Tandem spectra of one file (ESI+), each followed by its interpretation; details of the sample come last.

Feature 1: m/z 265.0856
55.0548: 4.9
101.0599: 4.4
133.8634: 3.1
145.0644: 5.6 "C10H9O+"
164.1434: 4.0
166.1231: 3.9
171.0813: 4.8
219.0811: 3.2
237.0915: 15.5 "C16H13O2+ loss of CO"
244.8151: 3.1
247.0753: 100.0 "C17H11O2+ loss of H2O"
248.0794: 6.2
265.0853: 40.1 "precursor"
Ion formula C17H13O3+; adduct and structure open. tR 193 s.

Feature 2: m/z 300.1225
81.0701: 3.2
91.9130: 5.1
95.0854: 4.2 "C7H11+"
105.0699: 4.4 "C8H9+"
107.0490: 18.5 "C7H7O+"
107.0856: 3.5
109.1015: 3.8
121.1014: 7.2 "C9H13+"
134.0593: 3.4
137.0599: 3.9
138.0547: 17.8 "C7H8NO2+"
152.0155: 3.6
152.0708: 5.3 "C8H10NO2+"
166.0864: 5.2 "C9H12NO2+"
171.2006: 3.5
253.1946: 4.9
258.1122: 100.0 "C15H16NO3+ loss of C2H2O"
273.1602: 5.2
300.1222: 13.1 "precursor"
Likely formula C17H17NO4 ([M+H]+, ion C17H18NO4+). tR 223 s.
Chance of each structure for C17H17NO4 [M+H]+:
CC(=O)N1CC(c2ccc(O)cc2)Cc2c(O)cc(O)cc21 (in silico) (0.06)
CC(=O)Nc1cc2c(cc1O)OCC(c1ccc(O)cc1)C2 (in silico) (0.05)
none of these (0.89)

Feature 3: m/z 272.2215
81.0699: 5.8 "C6H9+"
84.0807: 6.0 "C5H10N+"
109.1009: 6.2 "C8H13+"
116.1268: 5.1
222.1839: 5.9
249.0436: 20.4
254.2112: 51.3 "C15H28NO2+ loss of H2O"
272.2223: 100.0 "precursor"
Ion formula C15H30NO3+; adduct and structure open. tR 196 s.

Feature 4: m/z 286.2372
70.0655: 8.1 "C4H8N+"
109.1011: 6.0 "C8H13+"
226.0942: 12.7
263.0220: 25.8
268.1042: 13.2
268.2266: 41.0 "C16H30NO2+ loss of H2O"
286.2375: 100.0 "precursor"
Likely formula C16H31NO3 ([M+H]+, ion C16H32NO3+). tR 205 s.
Chance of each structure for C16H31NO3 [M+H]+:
CC1NC(CCCCCCCCCC(=O)O)CCC1O (in silico) (0.16)
10-hydroxy-11-piperidin-1-ylundecanoic acid, O=C(O)CCCCCCCCC(O)CN1CCCCC1 (0.07)
none of these (0.77)

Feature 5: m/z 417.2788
81.0702: 24.5 "C6H9+"
95.0852: 15.9 "C7H11+"
105.0704: 11.0 "C8H9+"
107.0857: 11.2 "C8H11+"
117.0700: 7.9 "C9H9+"
119.0859: 27.1 "C9H11+"
131.0855: 28.4 "C10H11+"
133.1016: 9.3 "C10H13+"
143.0859: 8.5 "C11H11+"
145.1013: 26.7 "C11H13+"
157.1013: 10.3 "C12H13+"
159.0802: 7.2 "C11H11O+"
159.1175: 11.9 "C12H15+"
161.0964: 7.8 "C11H13O+"
169.1011: 9.4 "C13H13+"
173.1322: 14.1 "C13H17+"
185.0967: 8.6 "C13H13O+"
185.1335: 10.0 "C14H17+"
187.1110: 7.7 "C13H15O+"
187.1477: 7.8 "C14H19+"
195.1176: 8.0 "C15H15+"
197.1326: 13.9 "C15H17+"
209.1319: 8.3 "C16H17+"
211.1481: 9.0 "C16H19+"
213.1276: 6.7 "C15H17O+"
335.2170: 7.6
399.2148: 8.7
417.2773: 100.0 "precursor"
Ion formula C29H37O2+; adduct and structure open. This ion alone may not settle the call. tR 251 s.

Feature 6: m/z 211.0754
56.9654: 2.9
72.9180: 3.7
95.0494: 4.3 "C6H7O+"
124.0756: 14.7
125.1410: 4.2
155.0854: 17.0 "C12H11+ loss of C2O2"
165.0701: 6.7 "C13H9+ loss of CH2O2"
169.1011: 5.4
183.0804: 25.5 "C13H11O+ loss of CO"
211.0755: 100.0 "precursor"
Ion formula C14H11O2+; adduct and structure open. tR 180 s.
Chance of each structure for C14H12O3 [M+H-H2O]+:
Resveratrol, Oc1ccc(C=Cc2cc(O)cc(O)c2)cc1 (0.19)
none of these (0.81)

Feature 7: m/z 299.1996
91.9104: 7.1
95.9212: 5.5
107.0854: 26.5 "C8H11+"
121.1013: 23.6 "C9H13+"
122.0949: 5.9
128.8967: 6.1
145.1013: 13.3 "C11H13+"
147.1169: 12.0 "C11H15+"
155.0855: 9.5 "C12H11+"
171.1165: 8.7 "C13H15+"
197.1329: 12.1 "C15H17+"
211.1481: 9.7 "C16H19+ loss of C4H8O2"
225.1647: 6.7 "C17H21+ loss of C3H6O2"
253.1942: 34.1 "C19H25+ loss of CH2O2"
299.2003: 100.0 "precursor"
Ion formula C20H27O2+; adduct and structure open. tR 227 s.

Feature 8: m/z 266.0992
71.0610: 4.2 "C3H7N2+"
84.0810: 4.7 "C5H10N+"
118.0321: 100.0 "C4H8NOS+"
130.0651: 3.1
147.0585: 95.4 "C5H11N2OS+"
150.0043: 7.2 "C4H8NOS2+"
155.8192: 4.0
186.0935: 3.8
195.0625: 7.5 "C6H15N2OS2+ loss of C3H5NO"
266.0989: 51.0 "precursor"
Likely formula C9H19N3O2S2 ([M+H]+, ion C9H20N3O2S2+). Class: Carboxylic acids and derivatives. tR 154 s.
Chance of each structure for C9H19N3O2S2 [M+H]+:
CC(=O)NCCSSCCNC(=O)CCN (in silico) (0.21)
none of these (0.79)

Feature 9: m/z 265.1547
55.0548: 4.8 "C4H7+"
72.0811: 100.0 "C4H10N+"
100.0757: 17.6 "C5H10NO+"
118.0863: 6.6 "C5H12NO2+"
120.0807: 12.0 "C8H10N+"
166.0862: 14.3 "C9H12NO2+ loss of C5H9NO"
Likely formula C14H20N2O3 ([M+H]+, ion C14H21N2O3+). Class: Carboxylic acids and derivatives. tR 170 s.
Chance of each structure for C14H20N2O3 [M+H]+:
Valylphenylalanine, CC(C)C(N)C(=O)NC(Cc1ccccc1)C(=O)O (0.39)
none of these (0.61)

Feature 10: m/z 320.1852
78.9332: 2.9
84.0809: 4.8 "C5H10N+"
101.0595: 4.2 "C5H9O2+"
135.8474: 2.9
220.1332: 26.2 "C13H18NO2+"
320.1863: 100.0 "precursor"
Ion formula C18H26NO4+; adduct and structure open. tR 154 s.

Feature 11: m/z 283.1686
69.0703: 3.9 "C5H9+"
91.9116: 4.1
95.0859: 6.0 "C7H11+"
98.0470: 3.9
107.0857: 4.1 "C8H11+"
119.0849: 4.3 "C9H11+"
131.0853: 7.2 "C10H11+"
143.0855: 8.0 "C11H11+"
181.0996: 6.2
189.0904: 16.8 "C12H13O2+ loss of C7H10"
195.1171: 9.8 "C15H15+ loss of C4H8O2"
203.1058: 7.4 "C13H15O2+ loss of C6H8"
213.0908: 5.5 "C14H13O2+ loss of C5H10"
227.1072: 16.0 "C15H15O2+ loss of C4H8"
237.1636: 34.7 "C18H21+ loss of CH2O2"
283.1692: 100.0 "precursor"
Ion formula C19H23O2+; adduct and structure open. tR 240 s.

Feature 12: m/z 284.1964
56.0500: 3.9 "C3H6N+"
82.0652: 36.2 "C5H8N+"
84.0810: 6.7 "C5H10N+"
99.9963: 4.8
140.1431: 5.0 "C9H18N+"
155.1727: 5.0
185.1287: 6.3 "C9H17N2O2+ loss of C5H9NO"
239.1779: 5.1
266.1854: 7.8 "C14H24N3O2+ loss of H2O"
284.1967: 100.0 "precursor"
Likely formula C14H25N3O3 ([M+H]+, ion C14H26N3O3+). tR 180 s.

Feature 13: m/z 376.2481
112.8918: 3.4
135.1166: 4.6 "C10H15+"
138.0914: 5.5 "C8H12NO+"
208.1329: 85.7 "C12H18NO2+"
222.1478: 4.4
330.2423: 26.8 "C21H32NO2+ loss of CH2O2"
358.2381: 5.6 "C22H32NO3+ loss of H2O"
376.2485: 100.0 "precursor"
Likely formula C22H33NO4 ([M+H]+, ion C22H34NO4+). tR 211 s.
Chance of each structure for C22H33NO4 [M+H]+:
CC1(C(=O)O)CCCC2(C)C1CCC1(C)C3=C(CCC12)CN(CCO)C3=O (in silico) (0.12)
CC1(C(=O)O)CCCC2(C)C1CCC1(C)C3=C(CCC12)C(=O)N(CCO)C3 (in silico) (0.03)
none of these (0.85)

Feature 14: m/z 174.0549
116.0705: 6.7
118.0650: 6.8 "C8H8N+ loss of C2O2"
131.0855: 7.5
132.0446: 11.2 "C8H6NO+ loss of C2H2O"
146.0601: 100.0 "C9H8NO+ loss of CO"
174.0535: 18.5 "precursor"
Ion formula C10H8NO2+; adduct and structure open. tR 145 s.
Chance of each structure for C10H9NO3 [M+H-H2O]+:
(2-oxo-2,3-dihydro-1H-indol-3-yl)acetic acid, O=C(O)CC1C(O)=Nc2ccccc21 (0.30)
none of these (0.70)

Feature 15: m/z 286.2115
51.0160: 1.4
87.0441: 10.2 "C4H7O2+"
100.1120: 2.7 "C6H14N+"
114.1274: 15.7 "C7H16N+"
139.1223: 1.6 "C8H15N2+"
158.1541: 1.6 "C9H20NO+"
193.8540: 1.7
254.1859: 16.7 "C13H24N3O2+ loss of CH4O"
268.2018: 21.8 "C14H26N3O2+ loss of H2O"
286.2122: 100.0 "precursor"
Formula only (level 4): C14H27N3O3, [M+H]+. tR 220 s.

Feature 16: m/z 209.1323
67.0544: 5.5 "C5H7+"
167.0857: 62.0 "C13H11+ loss of C3H6"
180.0935: 5.1
181.1018: 21.6 "C14H13+ loss of C2H4"
194.1089: 22.2 "C15H14+•"
199.2386: 5.4
209.1330: 100.0 "precursor"
Ion formula C16H17+; adduct and structure open. tR 247 s.

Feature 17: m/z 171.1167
55.0547: 9.0 "C4H7+"
64.9504: 1.9
72.0447: 24.3
83.0857: 9.8 "C6H11+ loss of C7H4"
89.0710: 32.3
105.0702: 1.9 "C8H9+ loss of C5H6"
125.9613: 2.2
128.0624: 4.2
129.0698: 8.4 "C10H9+ loss of C3H6"
130.9662: 2.3
142.0776: 4.2
143.0858: 29.6 "C11H11+ loss of C2H4"
148.9772: 17.4
156.0935: 42.8 "C12H12+•"
160.0578: 1.9
171.1168: 100.0 "precursor"
Ion formula C13H15+; adduct and structure open. tR 214 s.

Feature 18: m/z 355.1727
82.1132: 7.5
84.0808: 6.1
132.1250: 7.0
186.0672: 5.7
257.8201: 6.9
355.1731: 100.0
No annotation. tR 175 s.

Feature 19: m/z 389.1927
95.0854: 4.9 "C7H11+"
104.0706: 10.4
107.0854: 4.2 "C8H11+"
159.1176: 4.7 "C12H15+"
371.1844: 14.5 "C20H28NaO5+ loss of H2O"
389.1929: 100.0 "precursor"
Ion formula C20H30NaO6+; adduct and structure open. tR 234 s.

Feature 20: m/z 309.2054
57.0339: 20.8 "C3H5O+"
67.0546: 25.9 "C5H7+"
71.0494: 11.6 "C4H7O+"
79.0544: 33.5 "C6H7+"
81.0336: 10.5 "C5H5O+"
81.0700: 100.0 "C6H9+"
83.0855: 9.8 "C6H11+"
91.0543: 9.8 "C7H7+"
93.0700: 43.3 "C7H9+"
95.0489: 13.9 "C6H7O+"
95.0856: 31.4 "C7H11+"
99.0804: 82.4 "C6H11O+"
107.0491: 28.4 "C7H7O+"
107.0855: 23.9 "C8H11+"
109.0648: 64.3 "C7H9O+"
121.1015: 9.8 "C9H13+"
123.0802: 32.1 "C8H11O+"
126.0916: 13.7
127.0753: 24.1 "C7H11O2+"
135.1170: 25.9 "C10H15+"
149.1328: 10.2 "C11H17+"
159.1169: 22.9 "C12H15+"
177.1270: 10.2 "C12H17O+"
187.1122: 12.7
219.1388: 9.6 "C14H19O2+ loss of C4H10O2"
273.1852: 23.0 "C18H25O2+ loss of 2 H2O"
291.1954: 59.9 "C18H27O3+ loss of H2O"
309.2083: 34.5 "precursor"
Ion formula C18H29O4+; adduct and structure open. tR 185 s.

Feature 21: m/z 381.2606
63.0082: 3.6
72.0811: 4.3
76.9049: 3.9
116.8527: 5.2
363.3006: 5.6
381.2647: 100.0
Unknown. tR 241 s.

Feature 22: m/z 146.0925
60.0560: 10.0
72.0811: 5.9 "C4H10N+ loss of CH2N2O2"
84.0809: 28.2
86.0602: 51.1 "C4H8NO+ loss of CH4N2O"
87.0440: 60.3 "C4H7O2+ loss of CH5N3"
91.0542: 10.5
104.0705: 10.2 "C4H10NO2+ loss of CH2N2"
111.0554: 7.0 "C5H7N2O+ loss of H2O + NH3"
118.0649: 9.0
119.0852: 7.1
122.0195: 6.6
123.9649: 6.2
128.0814: 7.1 "C5H10N3O+ loss of H2O"
128.9511: 8.2
132.1109: 4.3
141.9317: 4.7
146.0922: 100.0 "precursor"
Likely formula C5H11N3O2 ([M+H]+, ion C5H12N3O2+). Class: Carboxylic acids and derivatives. tR 153 s.
Chance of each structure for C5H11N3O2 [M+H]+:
4-guanidinobutanoic acid, NC(N)=NCCCC(=O)O (0.45)
4-(hydrazinylmethylideneamino)butanoic acid, NN=CNCCCC(=O)O (0.17)
none of these (0.38)

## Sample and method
Organism or sample type: Mus musculus
Acquired on: Q Exactive
Setting: normal light:dark cycle
Treatment: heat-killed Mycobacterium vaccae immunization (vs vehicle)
Latitude and longitude as deposited: 40.10 N, 107.25 W
Material: feces
Social defeat: SHC
Strain: C57BL/6N
Method: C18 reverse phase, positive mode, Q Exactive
Time: day 62
Study: ONR Primary - Stool
